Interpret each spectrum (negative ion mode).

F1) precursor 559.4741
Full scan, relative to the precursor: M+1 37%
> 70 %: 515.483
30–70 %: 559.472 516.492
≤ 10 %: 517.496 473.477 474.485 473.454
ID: Likely formula C36H64O4 ([M-H]-, ion C36H63O4-). Class: Organooxygen compounds. Estimated probability 0.98. It comes off at 344 s. Collision energy 20.
Peak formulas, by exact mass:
m/z 473.477 C33H61O- (loss of C3H2O3)
m/z 515.483 C35H63O2- (loss of CO2)
m/z 559.472 precursor

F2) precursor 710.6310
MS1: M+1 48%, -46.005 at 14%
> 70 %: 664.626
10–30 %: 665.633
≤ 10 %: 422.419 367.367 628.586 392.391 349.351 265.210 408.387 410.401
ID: Composition C43H84NO6-; not identified further. Class: Sphingolipids. Estimated probability 0.99. It comes off at 354 s. Collision energy 20.
Peak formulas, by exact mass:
m/z 349.351 C24H45O-
m/z 392.391 C26H50NO-
m/z 408.387 C26H50NO2-
m/z 410.401 C26H52NO2-
m/z 628.586 C38H78NO5- (loss of C5H6O)
m/z 664.626 C42H82NO4- (loss of CH2O2)

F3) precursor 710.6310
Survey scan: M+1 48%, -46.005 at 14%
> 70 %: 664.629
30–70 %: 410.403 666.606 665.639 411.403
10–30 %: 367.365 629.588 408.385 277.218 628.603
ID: Composition C43H84NO6-; not identified further. Class: Sphingolipids. Estimated probability 1.00. It comes off at 355 s. Collision energy 20.
Peak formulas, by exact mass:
m/z 277.218 C18H29O2-
m/z 408.385 C26H50NO2-
m/z 410.403 C26H52NO2-
m/z 628.603 C42H78NO2- (loss of CH6O4)
m/z 629.588 C42H77O3- (loss of CH7NO3)
m/z 664.629 C42H82NO4- (loss of CH2O2)
m/z 666.606 C41H80NO5- (loss of C2H4O)

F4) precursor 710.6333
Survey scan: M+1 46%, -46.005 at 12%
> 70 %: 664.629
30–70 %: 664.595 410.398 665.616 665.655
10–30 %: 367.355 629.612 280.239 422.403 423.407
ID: Composition C43H84NO6-; not identified further. Class: Sphingolipids. Estimated probability 0.99. It comes off at 356 s. Collision energy 20.
Peak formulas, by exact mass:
m/z 410.398 C26H52NO2-
m/z 422.403 C27H52NO2-
m/z 629.612 C39H81O5- (loss of C4H3NO)
m/z 664.595 C41H78NO5- (loss of C2H6O)
m/z 664.629 C42H82NO4- (loss of CH2O2)
m/z 665.616 C42H81O5- (loss of CH3NO)

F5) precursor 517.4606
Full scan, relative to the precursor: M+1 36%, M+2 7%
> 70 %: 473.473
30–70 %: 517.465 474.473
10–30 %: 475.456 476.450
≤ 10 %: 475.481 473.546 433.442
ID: Likely formula C34H62O3 ([M-H]-, ion C34H61O3-). Class: Pyrans. Estimated probability 0.99. It comes off at 361 s. Collision energy 20.
Peak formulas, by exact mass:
m/z 473.473 C33H61O- (loss of CO2)
m/z 475.456 C32H59O2- (loss of C2H2O)
m/z 517.465 precursor
Structure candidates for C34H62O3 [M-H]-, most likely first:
CCCCCCCCCCCCCCCCCCCCCCCCCCCCCc1cc(O)cc(=O)o1 (in silico): 13%
CCCCCCCCCCCCCCCCCCCCCCCCCCC(C)Cc1cc(O)cc(=O)o1 (in silico): 3%
something else: 84%

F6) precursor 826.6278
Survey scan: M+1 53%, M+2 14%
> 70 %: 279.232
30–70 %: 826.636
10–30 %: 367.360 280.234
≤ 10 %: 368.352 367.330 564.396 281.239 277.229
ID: Likely formula C47H90NO8P ([M-H]-, ion C47H89NO8P-). Class: Glycerophospholipids. Estimated probability 0.99. It comes off at 361 s. Collision energy 20.
Peak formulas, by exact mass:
m/z 279.232 C18H31O2-
m/z 367.360 C24H47O2-
m/z 368.352 C23H46NO2-
m/z 826.636 precursor

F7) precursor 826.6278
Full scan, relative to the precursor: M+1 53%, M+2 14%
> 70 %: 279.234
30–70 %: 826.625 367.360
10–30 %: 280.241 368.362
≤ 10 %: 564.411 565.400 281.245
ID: Likely formula C47H90NO8P ([M-H]-, ion C47H89NO8P-). Class: Glycerophospholipids. Estimated probability 1.00. It comes off at 361 s. Collision energy 20.
Peak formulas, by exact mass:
m/z 279.234 C18H31O2-
m/z 367.360 C24H47O2-
m/z 826.625 precursor

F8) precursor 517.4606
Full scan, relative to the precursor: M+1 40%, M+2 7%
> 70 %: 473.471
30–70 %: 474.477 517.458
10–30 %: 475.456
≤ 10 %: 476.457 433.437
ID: Likely formula C34H62O3 ([M-H]-, ion C34H61O3-). Class: Pyrans. Estimated probability 0.99. It comes off at 362 s. Collision energy 20.
Peak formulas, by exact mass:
m/z 473.471 C33H61O- (loss of CO2)
m/z 475.456 C32H59O2- (loss of C2H2O)
m/z 517.458 precursor
Structure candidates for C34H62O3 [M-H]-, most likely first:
CCCCCCCCCCCCCCCCCCCCCCCCCCCCCc1cc(O)cc(=O)o1 (in silico): 13%
CCCCCCCCCCCCCCCCCCCCCCCCCCC(C)Cc1cc(O)cc(=O)o1 (in silico): 3%
something else: 84%

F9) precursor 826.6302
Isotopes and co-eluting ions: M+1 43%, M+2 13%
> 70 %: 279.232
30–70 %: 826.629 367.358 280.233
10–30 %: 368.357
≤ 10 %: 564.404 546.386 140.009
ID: Composition C47H89NO8P-; not identified further. Class: Glycerophospholipids. Estimated probability 1.00. It comes off at 362 s. Collision energy 20.
Peak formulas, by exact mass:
m/z 279.232 C18H31O2-
m/z 367.358 C24H47O2-
m/z 368.357 C23H46NO2-
m/z 564.404 C29H59NO7P-
m/z 826.629 precursor

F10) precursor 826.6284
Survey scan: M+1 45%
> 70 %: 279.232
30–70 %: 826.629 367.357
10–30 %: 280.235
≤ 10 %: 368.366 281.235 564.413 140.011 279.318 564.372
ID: Composition C47H89NO8P-; not identified further. Class: Glycerophospholipids. Estimated probability 1.00. It comes off at 363 s. Collision energy 20.
Peak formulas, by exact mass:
m/z 279.232 C18H31O2-
m/z 367.357 C24H47O2-
m/z 826.629 precursor

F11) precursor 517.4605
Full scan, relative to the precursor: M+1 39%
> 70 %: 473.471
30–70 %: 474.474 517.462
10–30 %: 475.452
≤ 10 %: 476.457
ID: Likely formula C34H62O3 ([M-H]-, ion C34H61O3-). Class: Pyrans. Estimated probability 0.99. It comes off at 363 s. Collision energy 20.
Peak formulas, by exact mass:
m/z 473.471 C33H61O- (loss of CO2)
m/z 475.452 C32H59O2- (loss of C2H2O)
m/z 517.462 precursor
Structure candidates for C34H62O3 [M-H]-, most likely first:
CCCCCCCCCCCCCCCCCCCCCCCCCCCCCc1cc(O)cc(=O)o1 (in silico): 13%
CCCCCCCCCCCCCCCCCCCCCCCCCCC(C)Cc1cc(O)cc(=O)o1 (in silico): 3%
something else: 84%

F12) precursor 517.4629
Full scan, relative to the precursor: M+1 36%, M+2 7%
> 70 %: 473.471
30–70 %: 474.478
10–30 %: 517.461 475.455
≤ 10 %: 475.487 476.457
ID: Likely formula C34H62O3 ([M-H]-, ion C34H61O3-). Class: Pyrans. Estimated probability 0.99. It comes off at 364 s. Collision energy 20.
Peak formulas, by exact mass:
m/z 473.471 C33H61O- (loss of CO2)
m/z 475.455 C32H59O2- (loss of C2H2O)
m/z 517.461 precursor
Structure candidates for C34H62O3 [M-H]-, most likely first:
CCCCCCCCCCCCCCCCCCCCCCCCCCCCCc1cc(O)cc(=O)o1 (in silico): 13%
CCCCCCCCCCCCCCCCCCCCCCCCCCC(C)Cc1cc(O)cc(=O)o1 (in silico): 3%
something else: 84%

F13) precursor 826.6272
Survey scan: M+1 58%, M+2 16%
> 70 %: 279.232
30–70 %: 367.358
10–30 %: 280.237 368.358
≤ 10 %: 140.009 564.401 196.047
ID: Likely formula C47H90NO8P ([M-H]-, ion C47H89NO8P-). Class: Glycerophospholipids. Estimated probability 1.00. It comes off at 364 s. Collision energy 20.
Peak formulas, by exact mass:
m/z 279.232 C18H31O2-
m/z 367.358 C24H47O2-
m/z 564.401 C29H59NO7P-

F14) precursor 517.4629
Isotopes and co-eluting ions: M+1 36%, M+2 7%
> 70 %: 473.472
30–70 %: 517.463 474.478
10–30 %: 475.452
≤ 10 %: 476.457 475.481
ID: Likely formula C34H62O3 ([M-H]-, ion C34H61O3-). Class: Pyrans. Estimated probability 0.99. It comes off at 364 s. Collision energy 20.
Peak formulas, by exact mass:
m/z 473.472 C33H61O- (loss of CO2)
m/z 475.452 C32H59O2- (loss of C2H2O)
m/z 517.463 precursor
Structure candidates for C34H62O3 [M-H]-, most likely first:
CCCCCCCCCCCCCCCCCCCCCCCCCCCCCc1cc(O)cc(=O)o1 (in silico): 13%
CCCCCCCCCCCCCCCCCCCCCCCCCCC(C)Cc1cc(O)cc(=O)o1 (in silico): 3%
something else: 84%

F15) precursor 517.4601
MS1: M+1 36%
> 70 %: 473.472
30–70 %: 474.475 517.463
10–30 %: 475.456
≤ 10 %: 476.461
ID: Likely formula C34H62O3 ([M-H]-, ion C34H61O3-). Class: Pyrans. Estimated probability 0.99. It comes off at 364 s. Collision energy 20.
Peak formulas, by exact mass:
m/z 473.472 C33H61O- (loss of CO2)
m/z 475.456 C32H59O2- (loss of C2H2O)
m/z 517.463 precursor
Structure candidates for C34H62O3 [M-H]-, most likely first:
CCCCCCCCCCCCCCCCCCCCCCCCCCCCCc1cc(O)cc(=O)o1 (in silico): 13%
CCCCCCCCCCCCCCCCCCCCCCCCCCC(C)Cc1cc(O)cc(=O)o1 (in silico): 3%
something else: 84%

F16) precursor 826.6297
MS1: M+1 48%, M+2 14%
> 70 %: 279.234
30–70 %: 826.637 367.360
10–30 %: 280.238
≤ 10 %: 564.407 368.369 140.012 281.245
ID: Likely formula C47H90NO8P ([M-H]-, ion C47H89NO8P-). Class: Glycerophospholipids. Estimated probability 1.00. It comes off at 365 s. Collision energy 20.
Peak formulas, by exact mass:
m/z 279.234 C18H31O2-
m/z 367.360 C24H47O2-
m/z 564.407 C29H59NO7P-
m/z 826.637 precursor

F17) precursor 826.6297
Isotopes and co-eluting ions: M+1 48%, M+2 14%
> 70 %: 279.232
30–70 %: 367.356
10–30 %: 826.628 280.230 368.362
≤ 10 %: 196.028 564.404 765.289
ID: Likely formula C47H90NO8P ([M-H]-, ion C47H89NO8P-). Class: Glycerophospholipids. Estimated probability 1.00. It comes off at 365 s. Collision energy 20.
Peak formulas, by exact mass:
m/z 279.232 C18H31O2-
m/z 280.230 C17H30NO2-
m/z 367.356 C24H47O2-
m/z 564.404 C29H59NO7P-
m/z 826.628 precursor

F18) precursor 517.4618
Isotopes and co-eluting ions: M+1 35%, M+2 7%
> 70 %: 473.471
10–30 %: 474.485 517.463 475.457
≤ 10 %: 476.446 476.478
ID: Likely formula C34H62O3 ([M-H]-, ion C34H61O3-). Class: Pyrans. Estimated probability 0.99. It comes off at 366 s. Collision energy 20.
Peak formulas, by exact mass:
m/z 473.471 C33H61O- (loss of CO2)
m/z 475.457 C32H59O2- (loss of C2H2O)
m/z 517.463 precursor
Structure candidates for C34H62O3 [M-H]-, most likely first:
CCCCCCCCCCCCCCCCCCCCCCCCCCCCCc1cc(O)cc(=O)o1 (in silico): 13%
CCCCCCCCCCCCCCCCCCCCCCCCCCC(C)Cc1cc(O)cc(=O)o1 (in silico): 3%
something else: 84%

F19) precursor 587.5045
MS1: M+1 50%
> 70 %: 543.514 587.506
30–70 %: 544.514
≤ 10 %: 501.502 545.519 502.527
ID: Likely formula C38H68O4 ([M-H]-, ion C38H67O4-). Class: Organooxygen compounds. Estimated probability 0.98. It comes off at 371 s. Collision energy 20.
Peak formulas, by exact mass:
m/z 501.502 C35H65O- (loss of C3H2O3)
m/z 543.514 C37H67O2- (loss of CO2)
m/z 587.506 precursor
Structure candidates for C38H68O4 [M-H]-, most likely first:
CCCCCCCCCCCCCCCCCCCCCCCCCCCCCCCC(=O)c1c(O)cc(O)cc1O (in silico): 11%
something else: 89%

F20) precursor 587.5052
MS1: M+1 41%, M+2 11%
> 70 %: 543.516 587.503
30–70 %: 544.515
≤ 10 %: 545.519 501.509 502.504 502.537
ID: Likely formula C38H68O4 ([M-H]-, ion C38H67O4-). Class: Organooxygen compounds. Estimated probability 0.98. It comes off at 372 s. Collision energy 20.
Peak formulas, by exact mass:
m/z 501.509 C35H65O- (loss of C3H2O3)
m/z 543.516 C37H67O2- (loss of CO2)
m/z 587.503 precursor
Structure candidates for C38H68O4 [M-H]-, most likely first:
CCCCCCCCCCCCCCCCCCCCCCCCCCCCCCCC(=O)c1c(O)cc(O)cc1O (in silico): 11%
something else: 89%

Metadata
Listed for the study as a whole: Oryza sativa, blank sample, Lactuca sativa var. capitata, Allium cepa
Acquired on: Waters Xevo G2 Q-Tof
Sample metadata: tissue: leaf, stem; growth med: soil (promix and vermiculite); organism: Cichorium intybus; cultivar: Trevino
Study: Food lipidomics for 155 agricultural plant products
